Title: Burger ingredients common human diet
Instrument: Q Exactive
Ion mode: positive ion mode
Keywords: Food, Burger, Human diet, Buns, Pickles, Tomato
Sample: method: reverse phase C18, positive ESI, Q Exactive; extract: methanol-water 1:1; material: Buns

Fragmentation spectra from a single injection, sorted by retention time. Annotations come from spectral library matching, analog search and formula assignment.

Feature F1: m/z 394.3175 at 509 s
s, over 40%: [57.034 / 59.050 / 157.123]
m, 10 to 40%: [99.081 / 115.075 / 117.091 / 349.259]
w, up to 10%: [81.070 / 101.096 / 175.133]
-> Fragment formulas: 157.123 C9H17O2+, 57.034 C3H5O+. Ion C20H44NO6+, likely [M+NH4]+ of C20H40O6; structure open.
Chance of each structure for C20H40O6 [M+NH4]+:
- C=CCOCC(C)OCC(C)OCC(C)OCC(C)OCC(C)OCC (in silico) (0.08)
- C=CCOC(C)COC(C)COC(C)COC(C)COC(C)COCC (in silico) (0.04)
- other (0.88)

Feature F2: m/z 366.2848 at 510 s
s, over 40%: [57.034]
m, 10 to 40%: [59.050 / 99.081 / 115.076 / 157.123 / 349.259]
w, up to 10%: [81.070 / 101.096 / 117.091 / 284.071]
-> Fragments: 349.259 C18H37O6+, 157.123 C9H17O2+, 115.076 C6H11O2+, 99.081 C6H11O+, 59.050 C3H7O+, 57.034 C3H5O+. Ion C18H40NO6+, likely [M+NH4]+ of C18H36O6; structure open.
Chance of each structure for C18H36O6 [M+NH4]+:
- C=CCOCC(C)OCC(C)OCC(C)OCC(C)OCC(C)O (0.38)
- C=CCOC(C)COC(C)COC(C)COC(C)COC(C)CO (0.17)
- CC1COC(C)COC(C)COC(C)COC(C)COC(C)CO1 (0.16)
- other (0.29)

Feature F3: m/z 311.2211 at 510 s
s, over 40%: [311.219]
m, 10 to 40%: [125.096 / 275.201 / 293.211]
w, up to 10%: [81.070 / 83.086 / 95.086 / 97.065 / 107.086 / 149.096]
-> No confident match or formula.

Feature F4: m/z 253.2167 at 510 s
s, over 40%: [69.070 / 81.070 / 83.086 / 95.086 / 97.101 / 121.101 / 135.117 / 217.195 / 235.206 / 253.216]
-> Assigned ions: 135.117 C10H15+, 121.101 C9H13+, 95.086 C7H11+. The ion is C16H29O2+.

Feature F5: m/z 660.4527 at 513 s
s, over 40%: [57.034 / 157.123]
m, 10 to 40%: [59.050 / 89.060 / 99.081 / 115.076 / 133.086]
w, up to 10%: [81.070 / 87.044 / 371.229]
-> Peaks explained: 157.123 C9H17O2+, 57.034 C3H5O+. Ion C31H66NO13+, likely [M+NH4]+ of C31H62O13; structure open.
Chance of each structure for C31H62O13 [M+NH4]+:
- C=CCOCC(C)OCC(C)OCC(C)OCC(C)OCCOCCOCCOCCOCCOCCOCCOCCO (in silico) (0.11)
- other (0.89)

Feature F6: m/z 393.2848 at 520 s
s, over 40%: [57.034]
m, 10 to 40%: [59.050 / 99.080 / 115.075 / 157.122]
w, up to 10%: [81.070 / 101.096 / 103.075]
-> Main product ions: 59.050 C3H7O+, 57.034 C3H5O+. Tentative composition C20H41O7+.

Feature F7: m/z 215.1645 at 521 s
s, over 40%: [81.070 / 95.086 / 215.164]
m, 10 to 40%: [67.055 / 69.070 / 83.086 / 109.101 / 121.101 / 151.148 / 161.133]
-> Assigned ions: 95.086 C7H11+, 81.070 C6H9+. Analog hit: Dodecanedioic acid | O=C(O)CCCCCCCCCCC(=O)O | [M+H-H2O]+ | delta +2.0157 | +H2. Ion formula C12H23O3+. Suggests two more hydrogens (a reduced form). The formula is firmer than the structure.

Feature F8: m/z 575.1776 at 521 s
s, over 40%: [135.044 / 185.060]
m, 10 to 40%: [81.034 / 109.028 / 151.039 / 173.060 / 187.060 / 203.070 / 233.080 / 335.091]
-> Fragment formulas: 203.070 C12H11O3+, 185.060 C12H9O2+, 173.060 C11H9O2+, 135.044 C8H7O2+. Ion C28H31O13+, likely [M+H]+ of C28H30O13; structure open.
Chance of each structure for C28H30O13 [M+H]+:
- CC(=O)OCC1OC(Oc2cc3c(cc2C2OCC4C(c5ccc6c(c5)OCO6)OCC24)OCO3)C(O)C(O)C1O (in silico) (0.19)
- other (0.81)

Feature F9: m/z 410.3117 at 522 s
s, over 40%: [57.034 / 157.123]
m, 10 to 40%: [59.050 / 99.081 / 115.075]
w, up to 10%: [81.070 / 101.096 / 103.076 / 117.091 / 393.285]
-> Fragment formulas: 157.123 C9H17O2+, 99.081 C6H11O+, 59.050 C3H7O+, 57.034 C3H5O+. Ion C20H44NO7+, likely [M+NH4]+ of C20H40O7; structure open.
Chance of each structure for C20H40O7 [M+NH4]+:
- C=COC(C)COC(C)COC(C)COC(C)COC(C)COC(C)CO (0.05)
- C=COCC(C)OCC(C)OCC(C)OCC(C)OCC(C)OCC(C)O (0.04)
- C=CCOCC(C)OCC(C)OCC(C)OCC(C)OCC(C)OCCO (in silico) (0.03)
- other (0.88)

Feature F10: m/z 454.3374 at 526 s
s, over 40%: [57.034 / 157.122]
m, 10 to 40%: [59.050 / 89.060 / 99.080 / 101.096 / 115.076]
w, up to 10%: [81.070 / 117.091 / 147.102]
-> Fragments: 157.122 C9H17O2+, 59.050 C3H7O+, 57.034 C3H5O+. Ion C22H48NO8+, likely [M+NH4]+ of C22H44O8; structure open.

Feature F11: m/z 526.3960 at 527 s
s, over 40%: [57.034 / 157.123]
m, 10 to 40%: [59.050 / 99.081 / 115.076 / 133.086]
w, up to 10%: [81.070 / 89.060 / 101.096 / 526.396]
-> Peaks explained: 157.123 C9H17O2+, 57.034 C3H5O+. Ion C26H56NO9+, likely [M+NH4]+ of C26H52O9; structure open.

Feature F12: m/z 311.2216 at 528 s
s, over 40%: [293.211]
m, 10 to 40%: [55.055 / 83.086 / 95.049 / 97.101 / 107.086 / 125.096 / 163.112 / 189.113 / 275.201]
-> Main product ions: 293.211 C18H29O3+, 163.112 C11H15O+, 125.096 C8H13O+. The ion is C18H31O4+.

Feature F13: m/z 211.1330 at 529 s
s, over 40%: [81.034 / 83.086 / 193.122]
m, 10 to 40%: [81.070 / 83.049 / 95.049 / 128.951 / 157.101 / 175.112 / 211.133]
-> Fragments: 193.122 C12H17O2+, 95.049 C6H7O+, 83.086 C6H11+, 81.034 C5H5O+. The ion is C12H19O3+.

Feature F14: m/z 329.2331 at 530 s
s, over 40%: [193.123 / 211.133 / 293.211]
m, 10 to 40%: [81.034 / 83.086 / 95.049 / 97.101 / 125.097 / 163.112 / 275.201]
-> Peaks explained: 293.211 C18H29O3+, 211.133 C12H19O3+, 125.097 C8H13O+, 95.049 C6H7O+, 83.086 C6H11+, 81.034 C5H5O+. Ion C18H33O5+, likely [M+H]+ of C18H32O5; structure open.

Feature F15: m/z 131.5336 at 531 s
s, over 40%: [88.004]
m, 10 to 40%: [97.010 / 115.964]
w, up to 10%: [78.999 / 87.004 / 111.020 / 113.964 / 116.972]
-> No annotation.

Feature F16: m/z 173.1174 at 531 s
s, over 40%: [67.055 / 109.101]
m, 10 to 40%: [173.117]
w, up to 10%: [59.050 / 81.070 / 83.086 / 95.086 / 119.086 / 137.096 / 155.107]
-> Assigned ions: 109.101 C8H13+, 83.086 C6H11+, 81.070 C6H9+, 67.055 C5H7+. The ion is C9H17O3+.

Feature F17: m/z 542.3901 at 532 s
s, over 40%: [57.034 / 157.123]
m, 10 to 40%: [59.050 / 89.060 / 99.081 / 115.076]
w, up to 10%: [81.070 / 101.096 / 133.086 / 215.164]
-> Main product ions: 157.123 C9H17O2+, 59.050 C3H7O+, 57.034 C3H5O+. Ion C26H56NO10+, likely [M+NH4]+ of C26H52O10; structure open.
Chance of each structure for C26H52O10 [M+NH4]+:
- C=CCOCC(C)OCC(C)OCC(C)OCC(C)OCC(C)OCCOCCOCCOCCO (in silico) (0.16)
- C=CCOC(C)COC(C)COC(C)COC(C)COC(C)COCCOCCOCCOCCO (in silico) (0.03)
- other (0.81)

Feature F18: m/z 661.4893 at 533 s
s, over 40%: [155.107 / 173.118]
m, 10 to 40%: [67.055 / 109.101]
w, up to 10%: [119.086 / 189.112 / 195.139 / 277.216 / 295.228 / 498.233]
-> Fragment formulas: 295.228 C18H31O3+, 277.216 C18H29O2+, 173.118 C9H17O3+, 155.107 C9H15O2+, 109.101 C8H13+, 67.055 C5H7+. The ion is C36H69O10+.

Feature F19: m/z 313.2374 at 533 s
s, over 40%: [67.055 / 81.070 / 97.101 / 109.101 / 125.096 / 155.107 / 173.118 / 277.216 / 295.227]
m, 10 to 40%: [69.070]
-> Fragment formulas: 295.227 C18H31O3+, 277.216 C18H29O2+, 109.101 C8H13+, 97.101 C7H13+, 81.070 C6H9+, 67.055 C5H7+. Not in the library, but it fragments like FA 18:2;O offset by +15.9949 = +O. Likely C18H32O4, observed as [M+H]+. Probably an extra oxygen (hydroxylated or oxidized form); the site is not known. Treat the relationship as a lead only.

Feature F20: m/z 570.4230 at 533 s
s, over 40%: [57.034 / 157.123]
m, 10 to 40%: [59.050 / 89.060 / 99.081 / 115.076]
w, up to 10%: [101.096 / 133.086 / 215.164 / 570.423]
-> Main product ions: 157.123 C9H17O2+, 115.076 C6H11O2+, 59.050 C3H7O+, 57.034 C3H5O+. Ion C28H60NO10+, likely [M+NH4]+ of C28H56O10; structure open.

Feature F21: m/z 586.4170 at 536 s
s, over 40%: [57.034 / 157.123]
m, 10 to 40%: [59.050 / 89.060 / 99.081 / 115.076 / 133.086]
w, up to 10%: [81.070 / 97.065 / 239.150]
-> Peaks explained: 157.123 C9H17O2+, 99.081 C6H11O+, 59.050 C3H7O+, 57.034 C3H5O+. Ion C28H60NO11+, likely [M+NH4]+ of C28H56O11; structure open. Likely class: Organooxygen compounds.
Chance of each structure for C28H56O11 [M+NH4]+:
- C=CCOCC(C)OCC(C)OCC(C)OCC(C)OCC(C)OCCOCCOCCOCCOCCO (in silico) (0.16)
- other (0.84)

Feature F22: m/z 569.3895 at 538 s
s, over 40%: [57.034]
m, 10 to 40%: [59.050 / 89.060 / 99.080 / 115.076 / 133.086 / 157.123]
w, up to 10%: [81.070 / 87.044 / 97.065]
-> The ion is C28H57O11+. Another ion of the same compound would help confirm this.

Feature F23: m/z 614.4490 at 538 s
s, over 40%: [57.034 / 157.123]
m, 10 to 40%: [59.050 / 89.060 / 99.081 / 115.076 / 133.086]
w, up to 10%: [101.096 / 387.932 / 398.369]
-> Fragments: 157.123 C9H17O2+, 133.086 C6H13O3+, 115.076 C6H11O2+, 89.060 C4H9O2+, 59.050 C3H7O+, 57.034 C3H5O+. Ion C30H64NO11+, likely [M+NH4]+ of C30H60O11; structure open.
Chance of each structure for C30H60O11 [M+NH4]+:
- C=CCOCC(C)OCC(C)OCC(C)OCC(C)OCC(C)OCC(C)OCC(C)OCCOCCOCCO (in silico) (0.07)
- CC(O)COC(C)COC(C)COC(C)COC(C)COC(C)COC(C)COC(C)COC(C)COCC1CO1 (in silico) (0.03)
- other (0.90)

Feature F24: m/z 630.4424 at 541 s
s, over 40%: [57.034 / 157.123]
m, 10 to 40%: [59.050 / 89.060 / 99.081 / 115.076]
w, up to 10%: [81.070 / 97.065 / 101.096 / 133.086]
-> Peaks explained: 157.123 C9H17O2+, 57.034 C3H5O+. Ion C30H64NO12+, likely [M+NH4]+ of C30H60O12; structure open.
Chance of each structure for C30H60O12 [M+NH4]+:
- C=CCOCC(C)OCC(C)OCC(C)OCC(C)OCC(C)OCCOCCOCCOCCOCCOCCO (in silico) (0.17)
- other (0.83)

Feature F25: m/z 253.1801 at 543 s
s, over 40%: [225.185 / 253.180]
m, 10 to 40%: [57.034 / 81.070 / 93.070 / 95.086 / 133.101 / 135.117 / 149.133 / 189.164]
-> The ion is C15H25O3+.

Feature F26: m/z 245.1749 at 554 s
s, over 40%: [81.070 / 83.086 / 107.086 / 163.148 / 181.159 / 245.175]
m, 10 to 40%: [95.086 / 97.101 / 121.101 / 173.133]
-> Fragments: 181.159 C12H21O+, 163.148 C12H19+, 107.086 C8H11+, 95.086 C7H11+, 83.086 C6H11+, 81.070 C6H9+. Brassylic acid, C13H24O4, [M+H]+, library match (level 2). SMILES O=C(O)CCCCCCCCCCCC(=O)O In shorthand, FA 13:1;O2. Chain, branch and double-bond positions are not determined.

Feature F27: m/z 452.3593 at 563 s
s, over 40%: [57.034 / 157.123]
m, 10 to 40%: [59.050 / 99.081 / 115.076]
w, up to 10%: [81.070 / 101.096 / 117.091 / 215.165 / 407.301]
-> Main product ions: 157.123 C9H17O2+, 99.081 C6H11O+, 59.050 C3H7O+, 57.034 C3H5O+. Ion C23H50NO7+, likely [M+NH4]+ of C23H46O7; structure open.

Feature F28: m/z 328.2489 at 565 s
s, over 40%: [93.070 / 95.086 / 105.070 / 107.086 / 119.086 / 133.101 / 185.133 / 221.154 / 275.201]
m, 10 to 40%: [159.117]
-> Fragment formulas: 275.201 C18H27O2+, 119.086 C9H11+, 107.086 C8H11+, 105.070 C8H9+, 95.086 C7H11+, 93.070 C7H9+. Ion C18H34NO4+, likely [M+NH4]+ of C18H30O4; structure open.

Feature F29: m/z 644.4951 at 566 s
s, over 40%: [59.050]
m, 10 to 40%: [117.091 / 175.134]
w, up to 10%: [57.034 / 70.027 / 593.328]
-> Fragment formulas: 175.134 C9H19O3+, 117.091 C6H13O2+, 59.050 C3H7O+. Ion C32H70NO11+, likely [M+NH4]+ of C32H66O11; structure open.
Chance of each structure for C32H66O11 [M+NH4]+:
- CCOC(C)COC(C)COC(C)COC(C)COC(C)COC(C)COC(C)COC(C)COC(C)COC(C)CO (0.49)
- other (0.51)

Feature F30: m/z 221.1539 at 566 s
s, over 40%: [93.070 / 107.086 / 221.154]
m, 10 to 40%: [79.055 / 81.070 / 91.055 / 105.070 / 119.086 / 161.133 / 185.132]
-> Assigned ions: 161.133 C12H17+, 119.086 C9H11+, 107.086 C8H11+, 93.070 C7H9+, 81.070 C6H9+, 79.055 C6H7+. The ion is C14H21O2+.

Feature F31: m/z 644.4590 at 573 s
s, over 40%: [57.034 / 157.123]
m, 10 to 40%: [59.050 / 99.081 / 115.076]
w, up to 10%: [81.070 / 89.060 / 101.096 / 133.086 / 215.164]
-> Main product ions: 157.123 C9H17O2+, 57.034 C3H5O+. Ion C31H66NO12+, likely [M+NH4]+ of C31H62O12; structure open. Likely class: Organooxygen compounds.
Chance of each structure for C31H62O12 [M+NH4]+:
- C=CCOCC(C)OCC(C)OCC(C)OCC(C)OCC(C)OCC(C)OCCOCCOCCOCCOCCO (in silico) (0.10)
- other (0.90)

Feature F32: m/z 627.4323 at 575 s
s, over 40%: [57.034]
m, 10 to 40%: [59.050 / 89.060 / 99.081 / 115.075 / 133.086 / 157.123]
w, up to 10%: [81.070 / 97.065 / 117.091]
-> The ion is C31H63O12+. Another ion of the same compound would help confirm this.

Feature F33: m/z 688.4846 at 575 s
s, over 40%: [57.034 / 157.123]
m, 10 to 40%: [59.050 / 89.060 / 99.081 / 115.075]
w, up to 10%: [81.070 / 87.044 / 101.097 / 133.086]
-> Peaks explained: 157.123 C9H17O2+, 57.034 C3H5O+. Ion C33H70NO13+, likely [M+NH4]+ of C33H66O13; structure open.

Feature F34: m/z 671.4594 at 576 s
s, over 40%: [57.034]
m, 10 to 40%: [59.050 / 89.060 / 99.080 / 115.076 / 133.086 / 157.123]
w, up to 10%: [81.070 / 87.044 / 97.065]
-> The ion is C33H67O13+. Another ion of the same compound would help confirm this.

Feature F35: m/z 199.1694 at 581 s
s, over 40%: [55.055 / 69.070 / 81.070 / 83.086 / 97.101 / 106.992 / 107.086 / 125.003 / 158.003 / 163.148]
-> Fragment formulas: 163.148 C12H19+, 97.101 C7H13+, 83.086 C6H11+, 81.070 C6H9+. The ion is C12H23O2+.

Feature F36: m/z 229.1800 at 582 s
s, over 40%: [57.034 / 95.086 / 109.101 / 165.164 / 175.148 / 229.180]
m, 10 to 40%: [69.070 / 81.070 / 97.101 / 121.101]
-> Main product ions: 109.101 C8H13+, 95.086 C7H11+. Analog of FA 18:2;O; mass difference -68.0626, -C5H8. Formula C13H24O3, [M+H]+. The formula is firmer than the structure.

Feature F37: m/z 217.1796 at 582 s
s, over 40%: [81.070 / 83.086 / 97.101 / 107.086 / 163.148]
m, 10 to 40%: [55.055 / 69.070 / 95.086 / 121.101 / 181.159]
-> Main product ions: 181.159 C12H21O+, 163.148 C12H19+, 107.086 C8H11+, 97.101 C7H13+, 83.086 C6H11+, 81.070 C6H9+. Ion C12H25O3+, likely [M+H]+ of C12H24O3; structure open.

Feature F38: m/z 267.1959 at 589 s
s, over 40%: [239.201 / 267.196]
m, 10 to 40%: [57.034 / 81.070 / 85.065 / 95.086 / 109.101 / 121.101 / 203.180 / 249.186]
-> Assigned ions: 239.201 C15H27O2+, 95.086 C7H11+. The ion is C16H27O3+.
